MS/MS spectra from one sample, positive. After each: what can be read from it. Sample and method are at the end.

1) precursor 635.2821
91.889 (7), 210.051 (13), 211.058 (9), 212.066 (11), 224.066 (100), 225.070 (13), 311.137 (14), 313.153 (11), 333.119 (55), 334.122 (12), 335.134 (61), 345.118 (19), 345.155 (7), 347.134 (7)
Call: No confident match or formula. Observed at 4.5 min.

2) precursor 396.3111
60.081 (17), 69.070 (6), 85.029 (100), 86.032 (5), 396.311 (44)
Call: Lipid: CAR 16:2 (C23H41NO4, [M+H]+). Double-bond position and branching are not determined. Observed at 4.8 min.

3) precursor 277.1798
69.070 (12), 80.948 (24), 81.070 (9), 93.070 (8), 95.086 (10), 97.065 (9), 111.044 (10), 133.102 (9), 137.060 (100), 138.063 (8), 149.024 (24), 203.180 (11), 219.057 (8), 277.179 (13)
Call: Ion formula C17H25O3+; adduct and structure open. Observed at 5.0 min.
Chance of each structure for C17H24O3 [M+H]+: 11% shogaol, CCCCCC=CC(=O)CCc1ccc(O)c(OC)c1 | 89% something else

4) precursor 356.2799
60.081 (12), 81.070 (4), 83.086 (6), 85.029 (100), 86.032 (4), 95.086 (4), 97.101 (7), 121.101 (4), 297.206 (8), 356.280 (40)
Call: Lipid: CAR 13:1 (C20H37NO4, [M+H]+). Observed at 4.4 min.

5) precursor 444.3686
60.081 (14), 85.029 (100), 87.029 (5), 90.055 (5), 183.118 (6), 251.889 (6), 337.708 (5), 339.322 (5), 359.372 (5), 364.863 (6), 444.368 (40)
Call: [M+H]+ of CAR 18:0;O, C25H49NO5 (rule-based lipid annotation). Only the carbons, unsaturation and extra oxygens of the chain are known. Observed at 4.7 min.

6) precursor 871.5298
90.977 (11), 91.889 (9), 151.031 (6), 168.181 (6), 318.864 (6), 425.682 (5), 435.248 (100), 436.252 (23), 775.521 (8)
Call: No confident match or formula. Observed at 4.7 min.

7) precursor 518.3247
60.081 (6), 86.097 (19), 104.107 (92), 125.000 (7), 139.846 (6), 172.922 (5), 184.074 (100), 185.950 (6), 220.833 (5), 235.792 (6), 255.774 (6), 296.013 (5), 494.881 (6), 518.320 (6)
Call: Lipid: LPC 18:3 (C26H48NO7P, [M+H]+). Double-bond position and branching are not determined. Observed at 4.8 min.

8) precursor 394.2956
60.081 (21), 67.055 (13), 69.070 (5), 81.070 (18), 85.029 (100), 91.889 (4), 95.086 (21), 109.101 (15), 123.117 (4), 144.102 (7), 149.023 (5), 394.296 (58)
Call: Lipid: CAR 16:3 (C23H39NO4, [M+H]+). Observed at 4.6 min.

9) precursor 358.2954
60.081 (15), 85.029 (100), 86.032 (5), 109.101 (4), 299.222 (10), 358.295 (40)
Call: acylcarnitine; CAR 13:0; C20H39NO4; [M+H]+. Branching and the place of the chain on the backbone are not determined. Observed at 4.7 min.

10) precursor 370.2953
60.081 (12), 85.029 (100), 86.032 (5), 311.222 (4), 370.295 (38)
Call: Level 3: CAR 14:1 | C21H39NO4 | [M+H]+. Double-bond position and branching are not determined. Observed at 4.6 min.

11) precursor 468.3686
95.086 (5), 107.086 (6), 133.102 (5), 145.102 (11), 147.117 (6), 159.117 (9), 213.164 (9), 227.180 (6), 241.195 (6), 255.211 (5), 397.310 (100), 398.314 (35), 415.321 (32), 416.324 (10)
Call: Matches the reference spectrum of trihydroxycholestanoic acid. Formula C27H46O5, ion [M+NH4]+, structure CC(CCCC(C)C1CCC2C3C(O)CC4CC(O)CCC4(C)C3CC(O)C12C)C(=O)O. Isomers are not excluded. Compound class: Lipids and lipid-like molecules / Steroids and steroid derivatives. Observed at 5.0 min.

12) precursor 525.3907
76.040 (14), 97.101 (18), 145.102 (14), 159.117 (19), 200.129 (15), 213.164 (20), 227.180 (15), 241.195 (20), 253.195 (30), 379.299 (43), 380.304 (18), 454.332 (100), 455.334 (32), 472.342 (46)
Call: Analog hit: trihydroxycholestanoic acid | CC(CCCC(C)C1CCC2C3C(O)CC4CC(O)CCC4(C)C3CC(O)C12C)C(=O)O | [M+NH4]+ | delta +57.0215 | +C2H3NO. Ion C29H53N2O6+, neutral C29H49NO6. Treat the relationship as a lead only. Observed at 4.5 min.

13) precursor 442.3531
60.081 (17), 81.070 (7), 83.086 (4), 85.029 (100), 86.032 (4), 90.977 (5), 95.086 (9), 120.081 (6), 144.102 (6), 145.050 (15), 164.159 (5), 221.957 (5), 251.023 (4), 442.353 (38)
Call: CAR 18:1;O, C25H47NO5, [M+H]+; acylcarnitine by its class-specific fragments. Observed at 5.0 min.

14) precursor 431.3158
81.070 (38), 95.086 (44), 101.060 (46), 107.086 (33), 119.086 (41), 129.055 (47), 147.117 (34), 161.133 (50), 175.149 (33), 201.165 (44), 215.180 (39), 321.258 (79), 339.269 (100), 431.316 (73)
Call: Ion formula C27H43O4+; adduct and structure open. Class: Steroids and steroid derivatives. Possibly formed in the source. Observed at 4.6 min.

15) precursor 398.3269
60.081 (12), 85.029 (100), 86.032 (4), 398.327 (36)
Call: Ion formula C23H44NO4+; adduct and structure open. Class: Fatty Acyls. Observed at 5.1 min.

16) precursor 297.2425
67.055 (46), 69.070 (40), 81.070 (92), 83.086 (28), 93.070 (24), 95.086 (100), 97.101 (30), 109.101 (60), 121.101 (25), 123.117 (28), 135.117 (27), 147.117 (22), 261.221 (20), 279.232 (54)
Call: Ion formula C18H33O3+; adduct and structure open. Another ion of the same compound would help confirm this. Observed at 4.6 min.

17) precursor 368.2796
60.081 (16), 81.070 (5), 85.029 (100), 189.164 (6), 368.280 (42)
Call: CAR 14:2, C21H37NO4, [M+H]+; acylcarnitine by its class-specific fragments. Observed at 4.4 min.

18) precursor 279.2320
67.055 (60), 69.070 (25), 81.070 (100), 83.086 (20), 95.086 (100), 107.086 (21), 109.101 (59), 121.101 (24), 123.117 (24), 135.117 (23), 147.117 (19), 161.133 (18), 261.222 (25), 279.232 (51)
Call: Ion formula C18H31O2+; adduct and structure open. Class: Fatty Acyls. Observed at 4.6 min.

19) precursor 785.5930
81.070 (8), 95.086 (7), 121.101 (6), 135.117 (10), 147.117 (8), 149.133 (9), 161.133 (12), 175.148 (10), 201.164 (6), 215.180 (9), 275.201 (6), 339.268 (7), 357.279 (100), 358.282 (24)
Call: Ion formula C48H81O8+; adduct and structure open. Class: Steroids and steroid derivatives. Observed at 4.9 min.
Chance of each structure for C24H40O4 [2M+H]+: 30% Deoxycholic acid, CC(CCC(=O)O)C1CCC2C3CCC4CC(O)CCC4(C)C3CC(O)C12C | 13% ChenoDeoxyCholic acid, CC(CCC(=O)O)C1CCC2C3C(O)CC4CC(O)CCC4(C)C3CCC12C | 5% Hyodeoxycholic acid, CC(CCC(=O)O)C1CCC2C3CC(O)C4CC(O)CCC4(C)C3CCC12C | 4% CC(CCC(=O)O)C1CCC2C3CCC4CC(O)CCC4(C)C3C(O)CC12C | 3% 1beta,3alpha-Dihydroxy-5beta-cholan-24-oic Acid, CC(CCC(=O)O)C1CCC2C3CCC4CC(O)CC(O)C4(C)C3CCC12C | 45% something else

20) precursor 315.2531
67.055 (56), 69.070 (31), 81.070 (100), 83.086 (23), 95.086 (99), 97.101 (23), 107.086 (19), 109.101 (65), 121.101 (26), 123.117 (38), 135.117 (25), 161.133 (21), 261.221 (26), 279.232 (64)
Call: Likely formula C18H34O4 ([M+H]+, ion C18H35O4+). Observed at 4.6 min.
Chance of each structure for C18H34O4 [M+H]+: 10% 18-hydroxy-(9,10)-epoxy-octadecanoate, O=C(O)CCCCCCCC1OC1CCCCCCCCO | 90% something else

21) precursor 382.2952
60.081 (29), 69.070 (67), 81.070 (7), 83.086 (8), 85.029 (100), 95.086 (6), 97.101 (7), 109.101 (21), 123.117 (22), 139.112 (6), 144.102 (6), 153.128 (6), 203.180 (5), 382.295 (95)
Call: Level 3: related to CAR 18:2, with -C3H6 (-42.0470 Da). That gives C22H39NO4 ([M+H]+). Suggests C3H6 fewer (shorter chain). Treat the relationship as a lead only. Observed at 4.5 min.

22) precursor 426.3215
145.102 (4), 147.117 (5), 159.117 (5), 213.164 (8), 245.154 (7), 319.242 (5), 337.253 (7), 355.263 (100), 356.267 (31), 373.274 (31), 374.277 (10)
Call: C24H40O5, seen as [M+NH4]+. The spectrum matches cholic acid, CC(CCC(=O)O)C1CCC2C3C(O)CC4CC(O)CCC4(C)C3CC(O)C12C (MSI level 2). Belongs to Lipids and lipid-like molecules > Steroids and steroid derivatives. Observed at 4.6 min.

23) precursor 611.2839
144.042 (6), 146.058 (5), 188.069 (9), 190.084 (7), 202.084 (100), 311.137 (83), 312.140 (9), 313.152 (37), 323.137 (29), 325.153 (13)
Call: Likely formula C33H40N4O6 ([M+Na]+, ion C33H40N4NaO6+). Class: Tetrapyrroles and derivatives. Observed at 4.5 min.
Chance of each structure for C33H40N4O6 [M+Na]+: 30% C=CC1=C(C)C(Cc2[nH]c(Cc3[nH]c(CC4NC(=O)C(C)=C4C=C)c(C)c3CCC(=O)O)c(CCC(=O)O)c2C)NC1=O | 7% C=CC1=C(C)C(Cc2[nH]c(Cc3[nH]c(CC4NC(=O)C(C=C)=C4C)c(C)c3CCC(=O)O)c(CCC(=O)O)c2C)NC1=O (in silico) | 63% something else

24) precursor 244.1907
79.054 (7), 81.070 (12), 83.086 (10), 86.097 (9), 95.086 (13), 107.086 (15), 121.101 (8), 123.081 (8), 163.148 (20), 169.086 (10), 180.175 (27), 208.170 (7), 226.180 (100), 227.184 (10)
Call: Likely formula C13H25NO3 ([M+H]+, ion C13H26NO3+). Class: Fatty Acyls. Observed at 4.5 min.
Chance of each structure for C13H25NO3 [M+H]+: 21% 13-amino-13-oxotridecanoic acid, NC(=O)CCCCCCCCCCCC(=O)O (in silico) | 79% something else

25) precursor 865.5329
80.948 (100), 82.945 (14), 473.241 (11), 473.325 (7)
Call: Unassigned. Observed at 5.0 min.

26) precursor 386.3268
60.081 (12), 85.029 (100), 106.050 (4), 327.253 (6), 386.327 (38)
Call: Lipid: CAR 15:0 (C22H43NO4, [M+H]+). Observed at 5.1 min.

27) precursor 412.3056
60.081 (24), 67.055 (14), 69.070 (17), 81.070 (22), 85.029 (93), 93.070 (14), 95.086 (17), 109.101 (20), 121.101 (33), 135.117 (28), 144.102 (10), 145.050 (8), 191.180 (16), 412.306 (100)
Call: CAR 16:2;O, C23H41NO5, [M+H]+; acylcarnitine by its class-specific fragments. Only the carbons, unsaturation and extra oxygens of the chain are known. Observed at 4.6 min.

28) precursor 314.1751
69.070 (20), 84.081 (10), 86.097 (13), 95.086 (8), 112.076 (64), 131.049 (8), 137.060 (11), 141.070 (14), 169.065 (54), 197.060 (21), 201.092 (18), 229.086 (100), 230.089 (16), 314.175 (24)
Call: Ion formula C19H24NO3+; adduct and structure open. Class: Phenols. Observed at 4.4 min.

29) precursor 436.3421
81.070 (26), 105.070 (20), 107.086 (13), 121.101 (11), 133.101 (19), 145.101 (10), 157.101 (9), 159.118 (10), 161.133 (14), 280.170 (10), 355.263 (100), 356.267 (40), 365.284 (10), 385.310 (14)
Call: Ion formula C26H46NO4+; adduct and structure open. Class: Steroids and steroid derivatives. Observed at 4.8 min.
Chance of each structure: 38% Maxacalcitol, C=C1C(=CC=C2CCCC3(C)C2CCC3C(C)OCCC(C)(C)O)CC(O)CC1O as [M+NH4]+ | 5% N-(3,12-Dihydroxycholan-24-yl)glycine, CC(CCCNCC(=O)O)C1CCC2C3CCC4CC(O)CCC4(C)C3CC(O)C12C as [M+H]+ | 57% something else

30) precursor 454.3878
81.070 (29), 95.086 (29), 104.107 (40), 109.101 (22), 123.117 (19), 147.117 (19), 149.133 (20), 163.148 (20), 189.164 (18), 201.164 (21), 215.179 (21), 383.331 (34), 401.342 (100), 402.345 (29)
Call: Ion formula C27H52NO4+; adduct and structure open. Class: Steroids and steroid derivatives. Observed at 4.9 min.

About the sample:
Sample origin: Homo sapiens
MS platform: Q Exactive
Preparation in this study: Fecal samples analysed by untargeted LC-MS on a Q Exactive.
Material: feces
Clinical group: inflammatory bowel disease
Study: IBD Stool Samples Metabolomics
